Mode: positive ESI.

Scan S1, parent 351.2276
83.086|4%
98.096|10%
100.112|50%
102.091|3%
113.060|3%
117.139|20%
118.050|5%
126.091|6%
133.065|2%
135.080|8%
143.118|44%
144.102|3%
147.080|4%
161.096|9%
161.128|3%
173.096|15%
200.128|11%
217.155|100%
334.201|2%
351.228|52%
Ion C19H31N2O4+, likely [M+H]+ of C19H30N2O4; structure open. Elutes at 3.1 min.
Peak formulas, by exact mass: 83.086 C6H11+; 98.096 C6H12N+; 100.112 C6H14N+; 117.139 C6H17N2+; 118.050 C4H8NO3+; 126.091 C7H12NO+; 135.080 C9H11O+; 143.118 C7H15N2O+; 161.096 C11H13O+; 173.096 C12H13O+; 200.128 C10H18NO3+; 217.155 C10H21N2O3+; 351.228 precursor

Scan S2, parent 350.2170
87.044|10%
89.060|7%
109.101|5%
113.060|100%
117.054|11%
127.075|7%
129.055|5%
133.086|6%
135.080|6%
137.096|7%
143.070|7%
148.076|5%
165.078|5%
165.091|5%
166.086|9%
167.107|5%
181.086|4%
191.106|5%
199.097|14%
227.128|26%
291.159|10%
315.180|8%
Ion C16H32NO7+, likely [M+NH4]+ of C16H28O7; structure open. Elutes at 3.0 min.
Peak formulas, by exact mass: 87.044 C4H7O2+; 89.060 C4H9O2+; 109.101 C8H13+; 113.060 C6H9O2+; 117.054 C5H9O3+; 127.075 C7H11O2+; 129.055 C6H9O3+; 133.086 C6H13O3+; 135.080 C9H11O+; 137.096 C9H13O+; 143.070 C7H11O3+; 165.091 C10H13O2+; 166.086 C9H12NO2+; 167.107 C10H15O2+; 181.086 C10H13O3+; 191.106 C12H15O2+; 315.180 C16H27O6+ (loss of H2O + NH3)

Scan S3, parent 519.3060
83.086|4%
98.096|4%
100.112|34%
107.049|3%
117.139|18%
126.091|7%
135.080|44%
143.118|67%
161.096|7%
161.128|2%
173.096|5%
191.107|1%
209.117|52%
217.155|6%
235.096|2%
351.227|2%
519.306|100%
The ion is C28H43N2O7+. Likely class: Benzene and substituted derivatives. Elutes at 3.0 min.
Peak formulas, by exact mass: 83.086 C6H11+; 98.096 C6H12N+; 100.112 C6H14N+; 107.049 C7H7O+; 117.139 C6H17N2+; 126.091 C7H12NO+; 135.080 C9H11O+; 143.118 C7H15N2O+; 161.096 C11H13O+; 173.096 C12H13O+; 209.117 C12H17O3+; 217.155 C10H21N2O3+; 519.306 precursor

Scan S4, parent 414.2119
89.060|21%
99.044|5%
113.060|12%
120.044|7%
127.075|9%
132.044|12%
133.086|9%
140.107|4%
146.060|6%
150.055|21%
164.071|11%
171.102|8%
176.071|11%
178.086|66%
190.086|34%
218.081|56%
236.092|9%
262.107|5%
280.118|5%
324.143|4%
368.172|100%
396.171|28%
Ion C20H32NO8+, likely [M+H]+ of C20H31NO8; structure open. Likely class: Benzene and substituted derivatives. Elutes at 3.3 min.
Peak formulas, by exact mass: 89.060 C4H9O2+; 99.044 C5H7O2+; 113.060 C6H9O2+; 120.044 C7H6NO+; 127.075 C7H11O2+; 132.044 C8H6NO+; 133.086 C6H13O3+; 140.107 C8H14NO+; 146.060 C9H8NO+; 150.055 C8H8NO2+; 164.071 C9H10NO2+; 171.102 C9H15O3+; 176.071 C10H10NO2+; 178.086 C10H12NO2+; 190.086 C11H12NO2+; 218.081 C12H12NO3+; 236.092 C12H14NO4+; 280.118 C14H18NO5+; 324.143 C16H22NO6+ (loss of C4H10O2); 368.172 C18H26NO7+ (loss of C2H6O)

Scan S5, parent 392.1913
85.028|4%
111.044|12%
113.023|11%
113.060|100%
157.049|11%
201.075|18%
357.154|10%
Ion C17H30NO9+, likely [M+NH4]+ of C17H26O9; structure open. Likely class: Carboxylic acids and derivatives. Elutes at 3.1 min.
Peak formulas, by exact mass: 111.044 C6H7O2+; 113.023 C5H5O3+; 113.060 C6H9O2+; 157.049 C7H9O4+; 201.075 C9H13O5+; 357.154 C17H25O8+ (loss of H2O + NH3)

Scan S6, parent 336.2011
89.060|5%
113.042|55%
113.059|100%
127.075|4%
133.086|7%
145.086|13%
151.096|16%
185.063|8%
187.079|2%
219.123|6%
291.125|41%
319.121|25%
Ion C15H30NO7+, likely [M+NH4]+ of C15H26O7; structure open. Elutes at 3.4 min.
Peak formulas, by exact mass: 89.060 C4H9O2+; 113.059 C6H9O2+; 133.086 C6H13O3+; 145.086 C7H13O3+; 151.096 C6H15O4+; 219.123 C10H19O5+
Possible structures for C15H26O7 [M+NH4]+ (probability): 0.23 C=C(C)C(=O)OCCOCCOCCOCCC(=O)OCC; 0.77 none of these

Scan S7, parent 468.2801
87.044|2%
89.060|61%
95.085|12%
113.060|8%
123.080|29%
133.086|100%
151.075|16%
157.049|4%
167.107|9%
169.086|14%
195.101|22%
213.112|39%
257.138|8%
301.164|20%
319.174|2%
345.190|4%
Ion C21H42NO10+, likely [M+NH4]+ of C21H38O10; structure open. Elutes at 3.0 min.
Peak formulas, by exact mass: 89.060 C4H9O2+; 95.085 C7H11+; 113.060 C6H9O2+; 123.080 C8H11O+; 133.086 C6H13O3+; 151.075 C9H11O2+; 157.049 C7H9O4+; 167.107 C10H15O2+; 169.086 C9H13O3+; 195.101 C11H15O3+; 213.112 C11H17O4+; 257.138 C13H21O5+

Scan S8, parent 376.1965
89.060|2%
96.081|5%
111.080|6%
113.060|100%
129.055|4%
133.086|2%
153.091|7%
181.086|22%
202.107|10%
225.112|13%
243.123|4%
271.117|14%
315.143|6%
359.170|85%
Ion C17H30NO8+, likely [M+NH4]+ of C17H26O8; structure open. Elutes at 3.1 min.
Peak formulas, by exact mass: 111.080 C7H11O+; 113.060 C6H9O2+; 129.055 C6H9O3+; 153.091 C9H13O2+; 181.086 C10H13O3+; 202.107 C9H16NO4+; 225.112 C12H17O4+; 271.117 C13H19O6+; 315.143 C15H23O7+ (loss of C2H7NO); 359.170 C17H27O8+ (loss of NH3)

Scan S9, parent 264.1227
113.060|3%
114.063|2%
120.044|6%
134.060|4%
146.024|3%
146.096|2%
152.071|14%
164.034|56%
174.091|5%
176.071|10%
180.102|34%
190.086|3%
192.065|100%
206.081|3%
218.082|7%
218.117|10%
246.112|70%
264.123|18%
Ion C14H18NO4+, likely [M+H]+ of C14H17NO4; structure open. Elutes at 3.1 min.
Peak formulas, by exact mass: 120.044 C7H6NO+; 152.071 C8H10NO2+; 164.034 C8H6NO3+; 174.091 C11H12NO+ (loss of C3H6O3); 176.071 C10H10NO2+ (loss of C4H8O2); 180.102 C10H14NO2+ (loss of C4H4O2); 192.065 C10H10NO3+ (loss of C4H8O); 218.082 C12H12NO3+ (loss of C2H6O); 218.117 C13H16NO2+ (loss of CH2O2); 246.112 C14H16NO3+ (loss of H2O); 264.123 precursor

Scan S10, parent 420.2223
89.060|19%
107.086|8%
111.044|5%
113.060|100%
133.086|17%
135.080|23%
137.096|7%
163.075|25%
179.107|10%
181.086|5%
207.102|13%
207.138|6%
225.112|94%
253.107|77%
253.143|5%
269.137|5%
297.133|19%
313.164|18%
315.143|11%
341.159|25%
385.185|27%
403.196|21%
Ion C19H34NO9+, likely [M+NH4]+ of C19H30O9; structure open. Elutes at 3.0 min.
Peak formulas, by exact mass: 89.060 C4H9O2+; 107.086 C8H11+; 111.044 C6H7O2+; 113.060 C6H9O2+; 133.086 C6H13O3+; 135.080 C9H11O+; 137.096 C9H13O+; 163.075 C10H11O2+; 179.107 C11H15O2+; 181.086 C10H13O3+; 207.102 C12H15O3+; 207.138 C13H19O2+; 225.112 C12H17O4+; 253.143 C14H21O4+; 269.137 C14H21O5+; 313.164 C16H25O6+; 315.143 C15H23O7+; 341.159 C17H25O7+ (loss of C2H9NO2); 385.185 C19H29O8+ (loss of H2O + NH3); 403.196 C19H31O9+ (loss of NH3)

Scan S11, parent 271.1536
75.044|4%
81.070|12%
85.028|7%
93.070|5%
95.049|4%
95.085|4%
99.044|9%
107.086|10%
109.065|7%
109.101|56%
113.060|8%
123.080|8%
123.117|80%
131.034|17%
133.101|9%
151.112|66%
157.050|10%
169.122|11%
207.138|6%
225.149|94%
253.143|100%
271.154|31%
The ion is C14H23O5+. Elutes at 3.1 min.
Peak formulas, by exact mass: 75.044 C3H7O2+; 81.070 C6H9+; 85.028 C4H5O2+; 93.070 C7H9+; 95.049 C6H7O+; 95.085 C7H11+; 99.044 C5H7O2+; 107.086 C8H11+; 109.065 C7H9O+; 109.101 C8H13+; 113.060 C6H9O2+; 123.080 C8H11O+; 123.117 C9H15+; 131.034 C5H7O4+; 133.101 C10H13+; 151.112 C10H15O+; 157.050 C7H9O4+; 169.122 C10H17O2+; 207.138 C13H19O2+ (loss of CH2O2 + H2O); 225.149 C13H21O3+ (loss of CH2O2); 253.143 C14H21O4+ (loss of H2O); 271.154 precursor

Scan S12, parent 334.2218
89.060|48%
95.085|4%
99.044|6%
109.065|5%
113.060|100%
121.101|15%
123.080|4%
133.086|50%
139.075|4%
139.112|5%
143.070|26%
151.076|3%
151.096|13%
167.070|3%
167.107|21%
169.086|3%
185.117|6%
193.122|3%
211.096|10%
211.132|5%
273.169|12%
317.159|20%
Ion C16H32NO6+, likely [M+NH4]+ of C16H28O6; structure open. Elutes at 3.2 min.
Peak formulas, by exact mass: 89.060 C4H9O2+; 95.085 C7H11+; 99.044 C5H7O2+; 109.065 C7H9O+; 113.060 C6H9O2+; 121.101 C9H13+; 123.080 C8H11O+; 133.086 C6H13O3+; 139.112 C9H15O+; 143.070 C7H11O3+; 151.096 C6H15O4+; 167.107 C10H15O2+; 185.117 C10H17O3+; 273.169 C14H25O5+ (loss of C2H7NO)

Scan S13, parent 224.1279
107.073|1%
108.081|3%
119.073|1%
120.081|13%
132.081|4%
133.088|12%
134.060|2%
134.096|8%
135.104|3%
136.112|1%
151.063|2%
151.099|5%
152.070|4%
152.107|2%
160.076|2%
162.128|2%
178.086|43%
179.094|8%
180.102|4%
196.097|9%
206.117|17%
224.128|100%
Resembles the [M+H]+ spectrum of 2-(N-Ethyl-m-toluidino)ethanol (CCN(CCO)c1cccc(C)c1, m/z 180.1383); the precursor differs by +CO2. So [M+H]+ of C12H17NO3. The formula is firmer than the structure. Elutes at 3.3 min.
Peak formulas, by exact mass: 108.081 C7H10N+; 120.081 C8H10N+; 132.081 C9H10N+ (loss of C3H8O3); 134.096 C9H12N+ (loss of C3H6O3); 136.112 C9H14N+ (loss of C3H4O3); 151.099 C9H13NO+•; 152.070 C8H10NO2+ (loss of C4H8O); 152.107 C9H14NO+ (loss of C3H4O2); 162.128 C11H16N+ (loss of CH2O3); 178.086 C10H12NO2+ (loss of C2H6O); 179.094 C10H13NO2+•; 180.102 C10H14NO2+ (loss of C2H4O); 196.097 C10H14NO3+ (loss of C2H4); 206.117 C12H16NO2+ (loss of H2O); 224.128 precursor

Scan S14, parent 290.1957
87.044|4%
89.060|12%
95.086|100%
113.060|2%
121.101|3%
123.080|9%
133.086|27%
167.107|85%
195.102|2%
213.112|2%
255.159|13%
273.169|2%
Ion C14H28NO5+, likely [M+NH4]+ of C14H24O5; structure open. Elutes at 3.4 min.
Peak formulas, by exact mass: 87.044 C4H7O2+; 89.060 C4H9O2+; 95.086 C7H11+; 123.080 C8H11O+; 133.086 C6H13O3+; 255.159 C14H23O4+ (loss of H2O + NH3)

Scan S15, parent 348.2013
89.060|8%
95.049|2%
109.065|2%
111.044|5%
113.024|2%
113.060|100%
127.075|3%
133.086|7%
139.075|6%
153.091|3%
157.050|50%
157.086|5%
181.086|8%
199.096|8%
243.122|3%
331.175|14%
Ion C16H30NO7+, likely [M+NH4]+ of C16H26O7; structure open. Elutes at 3.3 min.
Peak formulas, by exact mass: 89.060 C4H9O2+; 111.044 C6H7O2+; 113.060 C6H9O2+; 133.086 C6H13O3+; 139.075 C8H11O2+; 157.050 C7H9O4+; 157.086 C8H13O3+; 181.086 C10H13O3+; 199.096 C10H15O4+; 331.175 C16H27O7+ (loss of NH3)

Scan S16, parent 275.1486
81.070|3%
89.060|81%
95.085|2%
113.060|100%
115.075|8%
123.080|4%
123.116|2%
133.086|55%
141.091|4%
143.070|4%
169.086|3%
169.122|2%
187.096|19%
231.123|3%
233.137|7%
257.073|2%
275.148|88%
The ion is C13H23O6+. Elutes at 3.0 min.
Peak formulas, by exact mass: 89.060 C4H9O2+; 113.060 C6H9O2+; 115.075 C6H11O2+; 123.080 C8H11O+; 133.086 C6H13O3+; 141.091 C8H13O2+; 143.070 C7H11O3+; 187.096 C9H15O4+ (loss of C4H8O2); 275.148 precursor

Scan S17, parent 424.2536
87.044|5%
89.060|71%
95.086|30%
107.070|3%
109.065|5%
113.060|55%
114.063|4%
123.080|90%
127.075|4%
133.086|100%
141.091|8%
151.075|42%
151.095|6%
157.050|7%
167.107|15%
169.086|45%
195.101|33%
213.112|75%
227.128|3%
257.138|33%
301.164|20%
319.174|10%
Ion C19H38NO9+, likely [M+NH4]+ of C19H34O9; structure open. Elutes at 3.0 min.
Peak formulas, by exact mass: 87.044 C4H7O2+; 89.060 C4H9O2+; 95.086 C7H11+; 109.065 C7H9O+; 113.060 C6H9O2+; 123.080 C8H11O+; 133.086 C6H13O3+; 141.091 C8H13O2+; 151.075 C9H11O2+; 157.050 C7H9O4+; 167.107 C10H15O2+; 169.086 C9H13O3+; 195.101 C11H15O3+; 213.112 C11H17O4+; 319.174 C15H27O7+

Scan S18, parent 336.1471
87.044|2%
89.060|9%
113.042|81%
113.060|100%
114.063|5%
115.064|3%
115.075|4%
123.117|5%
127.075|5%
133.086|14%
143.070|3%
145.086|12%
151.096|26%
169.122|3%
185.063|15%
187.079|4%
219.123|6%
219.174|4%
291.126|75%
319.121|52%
Tentative composition C14H26NO6S+. Elutes at 3.4 min.
Peak formulas, by exact mass: 89.060 C4H9O2+; 113.042 C6H9S+; 113.060 C6H9O2+; 115.075 C6H11O2+; 123.117 C9H15+; 127.075 C7H11O2+; 133.086 C6H13O3+; 145.086 C7H13O3+; 151.096 C6H15O4+; 185.063 C9H13O2S+; 219.123 C10H19O5+; 291.126 C13H23O5S+ (loss of CH3NO); 319.121 C14H23O6S+ (loss of NH3)

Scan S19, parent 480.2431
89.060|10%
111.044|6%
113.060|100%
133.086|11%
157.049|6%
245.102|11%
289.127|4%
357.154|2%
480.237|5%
Ion C21H38NO11+, likely [M+NH4]+ of C21H34O11; structure open. Elutes at 3.3 min.
Peak formulas, by exact mass: 89.060 C4H9O2+; 111.044 C6H7O2+; 113.060 C6H9O2+; 133.086 C6H13O3+; 157.049 C7H9O4+; 245.102 C11H17O6+

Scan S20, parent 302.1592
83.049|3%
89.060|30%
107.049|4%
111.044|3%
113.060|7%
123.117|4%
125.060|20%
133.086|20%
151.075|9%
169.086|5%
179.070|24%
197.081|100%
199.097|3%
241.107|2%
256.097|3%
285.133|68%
Ion C14H24NO6+, likely [M+NH4]+ of C14H20O6; structure open. Elutes at 3.4 min.
Peak formulas, by exact mass: 89.060 C4H9O2+; 113.060 C6H9O2+; 125.060 C7H9O2+; 133.086 C6H13O3+; 151.075 C9H11O2+; 169.086 C9H13O3+; 197.081 C10H13O4+; 285.133 C14H21O6+ (loss of NH3)

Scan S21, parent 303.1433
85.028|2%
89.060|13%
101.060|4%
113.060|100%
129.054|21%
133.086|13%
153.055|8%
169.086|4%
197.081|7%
Ion C14H23O7+, likely [M+H]+ of C14H22O7; structure open. Elutes at 3.3 min.
Peak formulas, by exact mass: 89.060 C4H9O2+; 101.060 C5H9O2+; 113.060 C6H9O2+; 129.054 C6H9O3+; 133.086 C6H13O3+; 153.055 C8H9O3+; 169.086 C9H13O3+; 197.081 C10H13O4+

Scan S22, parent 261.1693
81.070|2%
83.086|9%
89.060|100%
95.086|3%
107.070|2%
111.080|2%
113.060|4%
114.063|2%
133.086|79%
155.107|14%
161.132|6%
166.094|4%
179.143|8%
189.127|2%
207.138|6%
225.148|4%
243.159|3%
Ion C13H25O5+, likely [M+H]+ of C13H24O5; structure open. Elutes at 3.2 min.
Peak formulas, by exact mass: 83.086 C6H11+; 89.060 C4H9O2+; 113.060 C6H9O2+; 133.086 C6H13O3+; 155.107 C9H15O2+; 161.132 C12H17+; 179.143 C12H19O+ (loss of CH6O4); 207.138 C13H19O2+ (loss of 3 H2O); 225.148 C13H21O3+ (loss of 2 H2O)

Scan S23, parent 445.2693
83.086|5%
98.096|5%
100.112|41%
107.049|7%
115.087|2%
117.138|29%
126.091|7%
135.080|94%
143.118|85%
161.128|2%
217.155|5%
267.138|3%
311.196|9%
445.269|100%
Ion C25H37N2O5+, likely [M+H]+ of C25H36N2O5; structure open. Likely class: Benzene and substituted derivatives. Elutes at 3.2 min.
Peak formulas, by exact mass: 83.086 C6H11+; 98.096 C6H12N+; 100.112 C6H14N+; 107.049 C7H7O+; 117.138 C6H17N2+; 126.091 C7H12NO+; 135.080 C9H11O+; 143.118 C7H15N2O+; 217.155 C10H21N2O3+; 311.196 C16H27N2O4+; 445.269 precursor
Possible structures for C25H36N2O5 [M+H]+ (probability): 0.21 CC(C)(c1ccc(O)cc1)c1ccc(OCC(O)COC(=O)NCCCCCCN)cc1 (in silico); 0.79 none of these

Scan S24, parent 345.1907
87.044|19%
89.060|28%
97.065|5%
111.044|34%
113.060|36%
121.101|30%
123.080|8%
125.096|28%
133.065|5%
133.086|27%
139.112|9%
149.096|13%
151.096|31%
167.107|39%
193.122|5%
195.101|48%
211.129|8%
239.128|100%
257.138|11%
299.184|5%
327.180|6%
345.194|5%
The ion is C17H29O7+. Elutes at 3.1 min.
Peak formulas, by exact mass: 87.044 C4H7O2+; 89.060 C4H9O2+; 97.065 C6H9O+; 111.044 C6H7O2+; 113.060 C6H9O2+; 121.101 C9H13+; 123.080 C8H11O+; 125.096 C8H13O+; 133.065 C9H9O+; 133.086 C6H13O3+; 139.112 C9H15O+; 149.096 C10H13O+; 151.096 C6H15O4+; 167.107 C10H15O2+; 193.122 C12H17O2+; 195.101 C11H15O3+; 239.128 C13H19O4+; 257.138 C13H21O5+ (loss of C4H8O2); 299.184 C16H27O5+ (loss of CH2O2); 327.180 C17H27O6+ (loss of H2O); 345.194 precursor

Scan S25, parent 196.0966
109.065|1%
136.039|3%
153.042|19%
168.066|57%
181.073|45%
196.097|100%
The ion is C10H14NO3+. Likely class: Benzene and substituted derivatives. Elutes at 3.2 min.
Peak formulas, by exact mass: 136.039 C7H6NO2+ (loss of C3H8O); 153.042 C7H7NO3+•; 168.066 C8H10NO3+ (loss of C2H4); 181.073 C9H11NO3+•; 196.097 precursor

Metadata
Organism or sample type: Homo sapiens
MS platform: Q Exactive
Preparation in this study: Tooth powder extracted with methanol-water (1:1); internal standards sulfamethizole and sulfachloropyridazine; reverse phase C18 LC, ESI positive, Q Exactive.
Material: tooth powder
Extract: methanol-water (1:1)
Method: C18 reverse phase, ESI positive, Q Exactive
Clinical group: no disease reported
Data set: phase2 1000 teeth
